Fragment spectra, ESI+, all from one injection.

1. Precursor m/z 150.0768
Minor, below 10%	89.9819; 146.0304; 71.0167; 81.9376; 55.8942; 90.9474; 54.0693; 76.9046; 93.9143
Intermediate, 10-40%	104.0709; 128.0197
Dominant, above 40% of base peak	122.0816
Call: Ion formula C5H12NO4+; adduct and structure open. (p = 0.98). Observed at 0.6 min.
Candidates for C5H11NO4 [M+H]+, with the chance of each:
- 0.09 N-(2,3,4-trihydroxybutyl)formamide, O=CNCC(O)C(O)CO
- 0.04 O=CON(CCO)CCO (in silico)
- 0.03 N-[1,3-dihydroxy-2-(hydroxymethyl)propan-2-yl]formamide, O=CNC(CO)(CO)CO
- 0.84 none of these
Annotated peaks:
- 104.0709 = C4H10NO2+
- 122.0816 = C4H12NO3+

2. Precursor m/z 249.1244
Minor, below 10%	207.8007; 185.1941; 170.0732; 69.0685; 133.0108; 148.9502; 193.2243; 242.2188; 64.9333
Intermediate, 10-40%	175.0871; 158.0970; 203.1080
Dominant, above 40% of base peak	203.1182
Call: Ion formula C13H17N2O3+; adduct and structure open. (p = 0.95). Observed at 4.4 min.
Annotated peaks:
- 158.0970 = C11H12N+
- 175.0871 = C10H11N2O+
- 203.1182 = C12H15N2O+

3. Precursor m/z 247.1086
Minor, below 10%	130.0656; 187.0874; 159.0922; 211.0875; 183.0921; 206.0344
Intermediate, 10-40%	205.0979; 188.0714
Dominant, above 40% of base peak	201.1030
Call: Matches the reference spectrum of N-Acetyltryptophan. Formula C13H14N2O3, ion [M+H]+, structure CC(=O)NC(Cc1c[nH]c2ccccc12)C(=O)O. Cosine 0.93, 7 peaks. Observed at 7.1 min.
Annotated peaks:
- 130.0656 = C9H8N+ indolylmethyl (quinolinium)
- 159.0922 = C10H11N2+ tryptophan immonium
- 183.0921 = C12H11N2+
- 187.0874 = C11H11N2O+
- 188.0714 = C11H10NO2+
- 201.1030 = C12H13N2O+
- 205.0979 = C11H13N2O2+
- 211.0875 = C13H11N2O+

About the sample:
Source: Pseudonocardia
Sample metadata: strain: KRD163
Study: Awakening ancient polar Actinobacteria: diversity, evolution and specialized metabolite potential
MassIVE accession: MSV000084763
